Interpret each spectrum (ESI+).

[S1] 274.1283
strong (>30%): 182.1174 [C10H16NO2+ (C2H4O4 lost)] 228.1228 [C11H18NO4+ (CH2O2 lost)] 274.1282 [C12H20NO6+ (precursor)]
medium (5-30%): 114.0913 142.0861 [C7H12NO2+ (C5H8O4 lost)] 160.0967 200.1279 [C10H18NO3+ (C2H2O3 lost)] 210.1123 [C11H16NO3+ (CH2O2 + H2O lost)] 229.1260 256.1177
Result: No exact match. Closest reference: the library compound, CCC(NC(CC(=O)O)C(=O)O)C(=O)O ([M+H]+ 220.0816), shifted by +54.0470 (+C4H6). (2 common, 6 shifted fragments) So [M+H]+ of C12H19NO6. Treat the relationship as a lead only. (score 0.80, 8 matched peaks). RT = 2.0 min

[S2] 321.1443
strong (>30%): 116.0706 [C5H10NO2+]
medium (5-30%): 136.0756 [C8H10NO+ (C8H11NO4 lost)] 178.0862 [C10H12NO2+ (C6H9NO3 lost)]
weak (<5%): 117.0739 206.0811
Result: Ion C16H21N2O5+, likely [M+H]+ of C16H20N2O5; structure open. Estimated probability 1.00. RT = 2.1 min.
Chance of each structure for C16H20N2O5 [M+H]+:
  CC(=O)NC(Cc1ccc(O)cc1)C(=O)N1CCCC1C(=O)O (in silico), p=0.23
  not listed, p=0.77

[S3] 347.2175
strong (>30%): 128.1069 [C7H14NO+] 174.1124 [C8H16NO3+ (C8H15NO3 lost)]
medium (5-30%): 132.1018 [C6H14NO2+] 156.1019 [C8H14NO2+ (C8H17NO4 lost)]
weak (<5%): 129.1102 201.1232
Result: The ion is C16H31N2O6+. Estimated probability 1.00. RT = 2.1 min.
Chance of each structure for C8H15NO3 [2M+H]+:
  N-acetyl-l-leucine, CC(=O)NC(CC(C)C)C(=O)O, p=0.30
  N-Acetyl-allo-isoleucine, CCC(C)C(NC(C)=O)C(=O)O, p=0.20
  N-acetyl-d-norleucine, CCCCC(NC(C)=O)C(=O)O, p=0.17
  not listed, p=0.33

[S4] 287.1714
strong (>30%): 174.0872 [C6H12N3O3+ (C6H11NO lost)] 227.1389 [C11H19N2O3+ (CH4N2O lost)] 287.1712 [C12H23N4O4+ (precursor)]
medium (5-30%): 128.0817 [C5H10N3O+ (C7H13NO3 lost)] 156.0767 [C6H10N3O2+ (C6H13NO2 lost)] 181.1335 [C10H17N2O+ (C2H6N2O3 lost)] 269.1283 269.1603 [C12H21N4O3+ (H2O lost)]
weak (<5%): 241.0819 245.1387
Result: Ion C12H23N4O4+, likely [M+H]+ of C12H22N4O4; structure open. Class: Carboxylic acids and derivatives. Estimated probability 0.94. RT = 2.1 min

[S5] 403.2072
strong (>30%): 244.1178 [C11H18NO5+ (C7H13NO3 lost)] 319.1650 [C17H23N2O4+ (CH8O4 lost)] 367.1859 [C18H27N2O6+ (2 H2O lost)] 403.2072 [C18H31N2O8+ (precursor)]
medium (5-30%): 208.0967 [C11H14NO3+ (C7H17NO5 lost)] 226.1072 [C11H16NO4+ (C7H15NO4 lost)] 241.1544 [C12H21N2O3+ (C6H10O5 lost)] 259.1283 [C11H19N2O5+ (C7H12O3 lost)] 349.1749 [C18H25N2O5+ (3 H2O lost)] 385.1966 [C18H29N2O7+ (H2O lost)]
Result: Ion C18H31N2O8+, likely [M+H]+ of C18H30N2O8; structure open. Estimated probability 0.90. RT = 2.2 min

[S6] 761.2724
strong (>30%): 159.0917 [C10H11N2+] 173.0920 [C7H13N2O3+] 230.1135 [C9H16N3O4+]
medium (5-30%): 127.0865 [C6H11N2O+] 155.0815 [C7H11N2O2+] 285.0866 [C15H13N2O4+] 302.1135 345.1400 403.1100 589.1887
Result: Ion C32H41N8O14+, likely [M+H]+ of C32H40N8O14; structure open. Class: Polypeptides. Estimated probability 0.99. RT = 2.2 min.
Chance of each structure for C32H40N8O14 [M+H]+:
  NC(CC(=O)O)C(=O)NC(CC(=O)O)C(=O)NC(Cc1c[nH]c2ccccc12)C(=O)NC(CC(=O)O)C(=O)NCC(=O)N1CCCC1C(=O)NCC(=O)O (in silico), p=0.07
  NC(Cc1c[nH]c2ccccc12)C(=O)NC(CC(=O)O)C(=O)NC(CC(=O)O)C(=O)NC(CC(=O)O)C(=O)NCC(=O)N1CCCC1C(=O)NCC(=O)O (in silico), p=0.03
  not listed, p=0.90

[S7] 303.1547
strong (>30%): 130.0498 [C5H8NO3+ (C8H15NO3 lost)] 132.1017 [C6H14NO2+ (C7H9NO4 lost)] 198.1122 [C10H16NO3+ (C3H7NO3 lost)]
medium (5-30%): 172.0602 [C7H10NO4+ (C6H13NO2 lost)] 243.1337 [C11H19N2O4+ (C2H4O2 lost)] 257.1492 [C12H21N2O4+ (CH2O2 lost)] 261.1442 [C11H21N2O5+ (C2H2O lost)] 285.1441 [C13H21N2O5+ (H2O lost)]
weak (<5%): 152.1068 [C9H14NO+ (C4H9NO5 lost)] 239.1387
Result: Ion C13H23N2O6+, likely [M+H]+ of C13H22N2O6; structure open. Estimated probability 1.00. RT = 2.3 min.
Chance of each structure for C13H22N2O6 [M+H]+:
  CC(=O)NC(CCC(=O)NC(CC(C)C)C(=O)O)C(=O)O (in silico), p=0.09
  CCC(C)C(NC(=O)CCC(NC(C)=O)C(=O)O)C(=O)O (in silico), p=0.04
  not listed, p=0.87

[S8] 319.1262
strong (>30%): 301.1157 [C14H18N2NaO4+ (H2O lost)] 319.1263 [C14H20N2NaO5+ (precursor)]
medium (5-30%): 175.1229 [C11H15N2+ (C3H5NaO5 lost)] 231.1102 [C11H16N2NaO2+ (C3H4O3 lost)] 232.0942 [C11H15NNaO3+ (C3H5NO2 lost)] 237.1233 [C12H17N2O3+ (C2H3NaO2 lost)] 240.1381 257.1259 [C13H18N2NaO2+ (CH2O3 lost)] 279.1338 [C14H19N2O4+ (HNaO lost)] 302.1194
Result: Ion C14H20N2NaO5+, likely [M+Na]+ of C14H20N2O5; structure open. Estimated probability 0.95. RT = 2.3 min.
Chance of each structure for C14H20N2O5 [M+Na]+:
  CC(=O)NC(CCCCn1c(C=O)ccc1CO)C(=O)O (in silico), p=0.09
  CC=CC1CC(C(=O)O)N2C(=O)CC(O)C(NC(C)=O)C12, p=0.04
  not listed, p=0.87

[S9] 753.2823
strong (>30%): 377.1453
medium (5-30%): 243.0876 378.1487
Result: The ion is C34H41N8O12+. Estimated probability 0.99. RT = 2.3 min

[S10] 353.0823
strong (>30%): 134.0269 [C4H8NO2S+] 176.0375 [C6H10NO3S+ (C6H11NO3S lost)]
medium (5-30%): 118.0320 [C4H8NOS+] 144.0654 [C6H10NO3+] 158.0270 [C6H8NO2S+ (C6H13NO4S lost)] 159.1128 [C7H15N2O2+ (C5H6O4S2 lost)] 160.0425 [C6H10NO2S+ (C6H11NO4S lost)] 178.0531 [C6H12NO3S+ (C6H9NO3S lost)] 193.0973 [C10H13N2O2+ (C2H8O4S2 lost)] 210.0251 [C6H12NO3S2+ (C6H9NO3 lost)]
Result: Ion C12H21N2O6S2+, likely [M+H]+ of C12H20N2O6S2; structure open. Estimated probability 0.95. RT = 2.3 min.
Chance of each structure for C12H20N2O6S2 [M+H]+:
  CC(=O)NC(CCSSCCC(NC(C)=O)C(=O)O)C(=O)O, p=0.48
  not listed, p=0.52

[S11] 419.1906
strong (>30%): 306.1058 [C12H17N3NaO5+ (C6H11NO lost)] 419.1899 [C18H28N4NaO6+ (precursor)]
medium (5-30%): 116.0706 [C5H10NO2+] 213.1232 [C10H17N2O3+] 214.1268 320.1239 [C15H18N3O5+ (C3H10NNaO lost)]
weak (<5%): 159.0916 [C10H11N2+] 188.0704 [C11H10NO2+] 205.0973 [C11H13N2O2+] 307.1094
Result: Ion C18H28N4NaO6+, likely [M+Na]+ of C18H28N4O6; structure open. Estimated probability 0.95. RT = 2.3 min

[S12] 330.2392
strong (>30%): 171.1491 [C9H19N2O+ (C7H13NO3 lost)] 199.1439 [C10H19N2O2+ (C6H13NO2 lost)]
medium (5-30%): 172.1524 231.1702 [C11H23N2O3+ (C5H9NO lost)] 284.1967 [C14H26N3O3+ (C2H6O lost)] 285.2001
weak (<5%): 116.1069 128.1069 225.1595 [C12H21N2O2+ (C4H11NO2 lost)] 242.1861
Result: Ion C16H32N3O4+, likely [M+H]+ of C16H31N3O4; structure open. Estimated probability 0.94. RT = 2.3 min.
Chance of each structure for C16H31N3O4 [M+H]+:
  Val-Val-Ile, CCC(C)C(NC(=O)C(NC(=O)C(N)C(C)C)C(C)C)C(=O)O, p=0.25
  Val-Val-Leu, CC(C)CC(NC(=O)C(NC(=O)C(N)C(C)C)C(C)C)C(=O)O, p=0.16
  not listed, p=0.59

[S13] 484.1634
strong (>30%): 122.0270 [C3H8NO2S+] 317.1382 345.1332
medium (5-30%): 222.0316 271.1327 [C17H19O3+] 289.1433 [C17H21O4+ (C5H9NO5S lost)] 299.1277 [C18H19O4+ (C4H11NO5S lost)] 318.1416 346.1365 363.1436
Result: Ion C22H30NO9S+, likely [M+H]+ of C22H29NO9S; structure open. Estimated probability 0.99. RT = 2.4 min

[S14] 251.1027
strong (>30%): 146.0599 [C9H8NO+ (C3H7NO3 lost)] 158.0447 [C6H8NO4+ (C6H7N lost)] 174.0548 [C10H8NO2+ (C2H7NO2 lost)] 192.0653 [C10H10NO3+ (C2H5NO lost)]
medium (5-30%): 120.0443 [C7H6NO+ (C5H9NO3 lost)] 130.0498 [C5H8NO3+ (C7H7NO lost)] 150.0549 [C8H8NO2+ (C4H7NO2 lost)] 163.0865 [C9H11N2O+ (C3H4O3 lost)] 209.0919 [C10H13N2O3+ (C2H2O lost)] 233.0919 [C12H13N2O3+ (H2O lost)]
Result: [M+H]+ of C12H14N2O4; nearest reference CC(=O)NC(CC(=O)c1ccccc1N)C(=O)O, or a close isomer. RT = 2.4 min

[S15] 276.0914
strong (>30%): 246.0808 [C11H12N5S+ (CH2O lost)] 258.0807 [C12H12N5S+ (H2O lost)] 276.0913 [C12H14N5OS+ (precursor)]
medium (5-30%): 247.0846 259.0845
weak (<5%): 202.0860 229.1334 259.1440
Result: Best ion formula, uncertain: C12H14N5OS+. Another ion of the same compound would help confirm this. Estimated probability 0.50. RT = 2.4 min

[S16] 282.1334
strong (>30%): 121.0647 [C8H9O+ (C6H11NO4 lost)] 218.1174 [C13H16NO2+ (CH2O2 + H2O lost)] 223.0963 [C12H15O4+ (C2H5NO lost)]
medium (5-30%): 159.0804 [C11H11O+ (C3H9NO4 lost)] 176.1069 [C11H14NO+ (C3H6O4 lost)] 219.1209 240.1228 [C12H18NO4+ (C2H2O lost)] 282.1335 [C14H20NO5+ (precursor)]
weak (<5%): 180.1017 [C10H14NO2+ (C4H6O3 lost)] 236.1279 [C13H18NO3+ (CH2O2 lost)]
Result: Ion C14H20NO5+, likely [M+H]+ of C14H19NO5; structure open. Estimated probability 0.99. RT = 2.5 min

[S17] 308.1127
strong (>30%): 216.1019 [C13H14NO2+ (C2H4O4 lost)] 262.1073 [C14H16NO4+ (CH2O2 lost)]
medium (5-30%): 120.0807 [C8H10N+ (C7H8O6 lost)] 148.0756 [C9H10NO+ (C6H8O5 lost)] 198.0912 [C13H12NO+ (C2H6O5 lost)] 234.1124 [C13H16NO3+ (C2H2O3 lost)] 244.0968 [C14H14NO3+ (CH2O2 + H2O lost)] 263.1109 290.1021 [C15H16NO5+ (H2O lost)] 308.1137 [C15H18NO6+ (precursor)]
Result: Ion C15H18NO6+, likely [M+H]+ of C15H17NO6; structure open. Estimated probability 0.92. RT = 2.6 min

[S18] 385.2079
strong (>30%): 132.1019 [C6H14NO2+] 189.1233 [C8H17N2O3+ (C9H12N2O3 lost)] 197.0920 [C9H13N2O3+ (C8H16N2O3 lost)]
medium (5-30%): 143.1179 [C7H15N2O+] 169.1334 [C9H17N2O+] 197.1282 [C10H17N2O2+ (C7H12N2O4 lost)] 211.1077 [C10H15N2O3+ (C7H14N2O3 lost)] 254.1136 [C11H16N3O4+ (C6H13NO2 lost)] 272.1602 [C12H22N3O4+ (C5H7NO2 lost)] 367.1976 [C17H27N4O5+ (H2O lost)]
Result: Ion C17H29N4O6+, likely [M+H]+ of C17H28N4O6; structure open. Estimated probability 0.96. RT = 2.6 min

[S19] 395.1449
strong (>30%): 120.0807 [C8H10N+] 130.0498 [C5H8NO3+] 166.0862 [C9H12NO2+] 186.0912 [C12H12NO+] 232.0967 [C13H14NO3+ (C5H9NO5 lost)]
medium (5-30%): 138.0549 [C7H8NO2+] 166.0499 [C8H8NO3+] 184.0604 [C8H10NO4+] 212.0552 [C9H10NO5+ (C9H13NO3 lost)] 329.1243 [C15H21O8+ (C3H2N2 lost)]
Result: Ion C18H23N2O8+, likely [M+H]+ of C18H22N2O8; structure open. Estimated probability 1.00. RT = 2.6 min.
Chance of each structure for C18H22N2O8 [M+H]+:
  O=C(O)CCC(=O)NC(CCC(=O)NC(Cc1ccccc1)C(=O)O)C(=O)O (in silico), p=0.16
  not listed, p=0.84

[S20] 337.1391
strong (>30%): 120.0808 [C8H10N+] 130.0499 [C5H8NO3+] 166.0862 [C9H12NO2+ (C7H9NO4 lost)] 186.0913 [C12H12NO+ (C4H9NO5 lost)] 232.0968 [C13H14NO3+ (C3H7NO3 lost)]
medium (5-30%): 172.0603 [C7H10NO4+ (C9H11NO2 lost)] 277.1183 [C14H17N2O4+ (C2H4O2 lost)] 291.1336 [C15H19N2O4+ (CH2O2 lost)]
weak (<5%): 204.0115 320.1968
Result: Ion C16H21N2O6+, likely [M+H]+ of C16H20N2O6; structure open. Class: Carboxylic acids and derivatives. Estimated probability 0.97. RT = 2.6 min.
Chance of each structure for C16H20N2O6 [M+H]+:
  CC(=O)NC(CCC(=O)NC(Cc1ccccc1)C(=O)O)C(=O)O (in silico), p=0.19
  not listed, p=0.81

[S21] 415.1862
strong (>30%): 120.0807 [C8H10N+] 162.0913 [C10H12NO+] 166.0862 [C9H12NO2+] 208.0967 [C11H14NO3+] 379.1386
medium (5-30%): 171.1127 [C8H15N2O2+] 190.0861 [C11H12NO2+] 380.1421 397.1488 398.1527
Result: The ion is C22H27N2O6+. Estimated probability 0.98. RT = 2.6 min.
Chance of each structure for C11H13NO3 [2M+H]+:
  N-acetylphenylalanine, CC(=O)NC(Cc1ccccc1)C(=O)O, p=0.30
  not listed, p=0.70

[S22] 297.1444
strong (>30%): 134.0964 [C9H12N+ (C5H9NO5 lost)] 192.1018 [C11H14NO2+ (C3H7NO3 lost)] 239.1389 [C12H19N2O3+ (C2H2O2 lost)]
medium (5-30%): 144.0655 [C6H10NO3+ (C8H11NO2 lost)] 197.1283 [C10H17N2O2+ (C4H4O3 lost)] 209.1284 [C11H17N2O2+ (C3H4O3 lost)] 251.1389 [C13H19N2O3+ (CH2O2 lost)] 255.1338 [C12H19N2O4+ (C2H2O lost)] 279.1338 [C14H19N2O4+ (H2O lost)] 297.1443 [C14H21N2O5+ (precursor)]
Result: Ion C14H21N2O5+, likely [M+H]+ of C14H20N2O5; structure open. Class: Carboxylic acids and derivatives. Estimated probability 0.98. RT = 2.6 min.
Chance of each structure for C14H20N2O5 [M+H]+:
  CC(=O)NC(CCCCn1cccc1C(=O)CO)C(=O)O (in silico), p=0.11
  CC(=O)NC(CCCCn1c(C=O)ccc1CO)C(=O)O (in silico), p=0.03
  not listed, p=0.86

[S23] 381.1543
strong (>30%): 291.1225 [C16H19O5+ (C3H6O3 lost)] 317.1382 335.1487 [C18H23O6+ (CH2O2 lost)] 363.1437 381.1543 [C19H25O8+ (precursor)]
medium (5-30%): 119.0491 [C8H7O+] 231.1015 [C14H15O3+ (C5H10O5 lost)] 273.1120 [C16H17O4+ (C3H8O4 lost)] 299.1276 [C18H19O4+ (CH6O4 lost)] 345.1331
Result: The ion is C19H25O8+. Estimated probability 1.00. RT = 2.6 min

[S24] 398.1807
strong (>30%): 363.1437 381.1542 [C19H25O8+ (NH3 lost)]
medium (5-30%): 291.1225 [C16H19O5+ (C3H9NO3 lost)] 317.1382 335.1487 [C18H23O6+ (CH5NO2 lost)] 345.1331 364.1470 382.1575
weak (<5%): 299.1277 [C18H19O4+ (CH9NO4 lost)] 327.1225
Result: Ion C19H28NO8+, likely [M+NH4]+ of C19H24O8; structure open. Estimated probability 0.97. RT = 2.6 min

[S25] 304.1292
strong (>30%): 159.0917 [C10H11N2+ (C5H7NO4 lost)] 188.0705 [C11H10NO2+ (C4H8N2O2 lost)]
medium (5-30%): 146.0600 [C9H8NO+ (C6H10N2O3 lost)] 187.0865 [C11H11N2O+ (C4H7NO3 lost)] 205.0971 [C11H13N2O2+ (C4H5NO2 lost)]
weak (<5%): 100.0392 130.0652 132.0807 160.0950 189.0739
Result: Ion C15H18N3O4+, likely [M+H]+ of C15H17N3O4; structure open. Estimated probability 0.96. RT = 2.7 min.
Chance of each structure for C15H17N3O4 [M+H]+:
  CC(=O)NCC(=O)NC(Cc1c[nH]c2ccccc12)C(=O)O (in silico), p=0.18
  not listed, p=0.82

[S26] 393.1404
strong (>30%): 259.0825 393.1404 [C17H21N4O7+ (precursor)]
medium (5-30%): 375.1297 [C17H19N4O6+ (H2O lost)]
weak (<5%): 117.0546 136.0757 [C8H10NO+] 211.1076 260.0864
Result: Ion C17H21N4O7+, likely [M+H]+ of C17H20N4O7; structure open. Class: Pteridines and derivatives. Estimated probability 0.94. RT = 2.7 min.
Chance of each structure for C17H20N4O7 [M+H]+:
  Cc1cc2nc3c(=O)[nH]c(=O)nc-3n(CC(O)C(O)C(O)CO)c2cc1CO, p=0.17
  Riboflavol, Cc1cc2nc3c(=O)n(O)c(=O)nc-3n(CC(O)C(O)C(O)CO)c2cc1C, p=0.10
  Cc1cc2c(nc3c(=O)[nH]c(=O)nc-3n2CC(O)C(O)C(O)CO)c(O)c1C (in silico), p=0.06
  Cc1cc2nc3c(=O)[nH]c(=O)nc-3n(CC(O)C(O)C(O)CO)c2c(O)c1C (in silico), p=0.04
  not listed, p=0.63

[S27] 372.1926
strong (>30%): 201.1385 [C13H17N2+ (C7H9NO4 lost)] 229.1336 [C14H17N2O+ (C6H9NO3 lost)] 257.1284 [C15H17N2O2+ (C5H9NO2 lost)]
medium (5-30%): 128.0706 [C6H10NO2+] 132.0807 [C9H10N+] 202.1420 275.1389 [C15H19N2O3+ (C5H7NO lost)] 372.1915 [C20H26N3O4+ (precursor)]
weak (<5%): 230.1369 258.1321
Result: Ion C20H26N3O4+, likely [M+H]+ of C20H25N3O4; structure open. Estimated probability 0.98. RT = 2.8 min

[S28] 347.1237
strong (>30%): 188.0704 [C11H10NO2+ (C6H9NO4 lost)] 241.0969 [C14H13N2O2+ (C3H6O4 lost)] 283.1075 [C16H15N2O3+ (CH2O2 + H2O lost)]
medium (5-30%): 130.0650 [C9H8N+] 146.0599 [C9H8NO+] 223.0864 [C14H11N2O+ (C3H8O5 lost)] 265.0969 [C16H13N2O2+ (CH6O4 lost)] 287.1025 [C15H15N2O4+ (C2H4O2 lost)] 301.1179 [C16H17N2O4+ (CH2O2 lost)] 311.1021 [C17H15N2O4+ (2 H2O lost)]
Result: Ion C17H19N2O6+, likely [M+H]+ of C17H18N2O6; structure open. Estimated probability 0.98. RT = 2.8 min

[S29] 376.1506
strong (>30%): 130.0499 [C5H8NO3+] 159.0917 [C10H11N2+] 188.0705 [C11H10NO2+ (C7H12N2O4 lost)] 205.0971 [C11H13N2O2+ (C7H9NO4 lost)] 225.1022 [C14H13N2O+ (C4H9NO5 lost)]
medium (5-30%): 172.0604 [C7H10NO4+] 187.0865 [C11H11N2O+ (C7H11NO5 lost)] 271.1076 [C15H15N2O3+ (C3H7NO3 lost)] 316.1294 [C16H18N3O4+ (C2H4O2 lost)] 330.1448 [C17H20N3O4+ (CH2O2 lost)]
Result: Ion C18H22N3O6+, likely [M+H]+ of C18H21N3O6; structure open. Estimated probability 0.96. RT = 2.8 min.
Chance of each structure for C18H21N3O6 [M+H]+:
  CC(=O)NC(CCC(=O)NC(Cc1c[nH]c2ccccc12)C(=O)O)C(=O)O (in silico), p=0.22
  not listed, p=0.78

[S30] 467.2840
strong (>30%): 449.2733 [C21H38N4NaO5+ (H2O lost)] 467.2842 [C21H40N4NaO6+ (precursor)]
medium (5-30%): 437.2731 [C20H38N4NaO5+ (CH2O lost)] 450.2765
weak (<5%): 421.2783
Result: Ion C21H40N4NaO6+, likely [M+Na]+ of C21H40N4O6; structure open. Another ion of the same compound would help confirm this. Estimated probability 0.93. RT = 2.8 min

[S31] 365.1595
strong (>30%): 319.1539 [C18H23O5+ (CH2O2 lost)] 347.1489 [C19H23O6+ (H2O lost)] 365.1594 [C19H25O7+ (precursor)]
medium (5-30%): 273.1483 [C17H21O3+ (C2H4O4 lost)] 277.1432 [C16H21O4+ (C3H4O3 lost)] 283.1327 [C18H19O3+ (CH6O4 lost)] 301.1433 [C18H21O4+ (CH2O2 + H2O lost)] 320.1574 329.1383 [C19H21O5+ (2 H2O lost)] 348.1521
Result: Ion C19H25O7+, likely [M+H]+ of C19H24O7; structure open. Estimated probability 0.99. RT = 2.9 min.
Chance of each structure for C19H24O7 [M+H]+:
  Abybetaomicin K, CC1CC(C)C(O)=C2C(=O)OC34CC(C)C5OC23C(C1=O)C(O)C4C5O, p=0.07
  Nagilactone B, CC(C)c1oc(=O)cc2c1C(O)C1OC(=O)C3(C)CC(O)C(O)C2(C)C13, p=0.07
  6alpha-hydroxyeurycomalactone, CC1=CC(=O)C(O)C2(C)C1C(O)C(=O)C1(C)C3C(=O)OC(C3C)C(O)C12, p=0.04
  not listed, p=0.82

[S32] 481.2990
strong (>30%): 481.2998 [C22H42N4NaO6+ (precursor)]
medium (5-30%): 463.2891 [C22H40N4NaO5+ (H2O lost)]
weak (<5%): 134.0270 136.0427 347.1490 365.2528 423.1472 440.1734 451.2891 464.2927
Result: Ion C22H42N4NaO6+, likely [M+Na]+ of C22H42N4O6; structure open. Another ion of the same compound would help confirm this. Estimated probability 0.90. RT = 2.9 min

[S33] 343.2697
strong (>30%): 185.1648 [C10H21N2O+ (C7H14N2O2 lost)] 213.1597 [C11H21N2O2+ (C6H14N2O lost)]
medium (5-30%): 131.1179 [C6H15N2O+] 186.1682 214.1631
weak (<5%): 128.1070 230.1386 326.2437
Result: The ion is C17H35N4O3+. Class: Polypeptides. Estimated probability 0.98. RT = 2.9 min

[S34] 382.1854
strong (>30%): 319.1540 [C18H23O5+ (CH5NO2 lost)] 347.1489 [C19H23O6+ (H2O + NH3 lost)] 365.1595 [C19H25O7+ (NH3 lost)]
medium (5-30%): 283.1328 [C18H19O3+ (CH9NO4 lost)] 301.1433 [C18H21O4+ (CH7NO3 lost)] 329.1381 [C19H21O5+ (2 H2O + NH3 lost)] 348.1521 366.1629
weak (<5%): 320.1573 347.1131
Result: Ion C19H28NO7+, likely [M+NH4]+ of C19H24O7; structure open. Estimated probability 0.98. RT = 2.9 min.
Chance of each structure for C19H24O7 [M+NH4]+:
  Neoabyssomicin A2, CC1CCC(=O)C2C(=O)OC34CC(C)C(C)(OC3=O)C(O)C4C2CC1=O, p=0.07
  abyssomicin 4, CC1CCC(=O)C2=C3OC4(C)C(C)CC3(OC2=O)C(C(O)CC1=O)C4O, p=0.07
  Nagilactone B, CC(C)c1oc(=O)cc2c1C(O)C1OC(=O)C3(C)CC(O)C(O)C2(C)C13, p=0.06
  6alpha-hydroxyeurycomalactone, CC1=CC(=O)C(O)C2(C)C1C(O)C(=O)C1(C)C3C(=O)OC(C3C)C(O)C12, p=0.05
  Abybetaomicin K, CC1CC(C)C(O)=C2C(=O)OC34CC(C)C5OC23C(C1=O)C(O)C4C5O, p=0.04
  not listed, p=0.71

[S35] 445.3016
strong (>30%): 185.1647 [C10H21N2O+] 213.1596 [C11H21N2O2+] 215.1389 [C10H19N2O3+] 233.1495 [C10H21N2O4+]
medium (5-30%): 120.0655 [C4H10NO3+] 186.1681 214.1631 234.1530 326.2437 [C17H32N3O3+ (C4H9NO3 lost)]
weak (<5%): 131.1178
Result: Ion C21H41N4O6+, likely [M+H]+ of C21H40N4O6; structure open. Estimated probability 1.00. RT = 2.9 min

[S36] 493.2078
strong (>30%): 188.0705 [C11H10NO2+] 201.1021 [C12H13N2O+] 205.0970 [C11H13N2O2+] 229.0971 [C13H13N2O2+] 247.1076 [C13H15N2O3+]
medium (5-30%): 130.0651 [C9H8N+] 159.0916 [C10H11N2+] 187.0865 [C11H11N2O+] 202.1055
weak (<5%): 248.1114
Result: The ion is C26H29N4O6+. Estimated probability 0.98. RT = 2.9 min

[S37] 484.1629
strong (>30%): 122.0271 [C3H8NO2S+] 317.1383 345.1333 363.1439 395.1159 [C19H23O7S+ (C3H7NO2 lost)] 467.1367 [C22H27O9S+ (NH3 lost)] 484.1635 [C22H30NO9S+ (precursor)]
medium (5-30%): 185.1650 229.1547 331.1179 [C18H19O6+ (C4H11NO3S lost)]
Result: Ion C22H30NO9S+, likely [M+H]+ of C22H29NO9S; structure open. Estimated probability 0.93. RT = 2.9 min

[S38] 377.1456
strong (>30%): 257.1032
medium (5-30%): 244.0954 256.0956 258.1068 282.0872 [C15H12N3O3+ (C2H9NO3 lost)] 360.1189 [C17H18N3O6+ (NH3 lost)] 377.1446 [C17H21N4O6+ (precursor)]
weak (<5%): 185.1647 243.0877 245.1026
Result: The ion is C17H21N4O6+. Estimated probability 1.00. RT = 3.0 min

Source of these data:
Organism: Streptomyces sp.
Instrument: Q Exactive
This injection: time: 14 days; material: culture extract; method: C18 reversed phase, positive mode DDA, Q Exactive; extract: methanol; medium: ISP-2 agar
Dataset: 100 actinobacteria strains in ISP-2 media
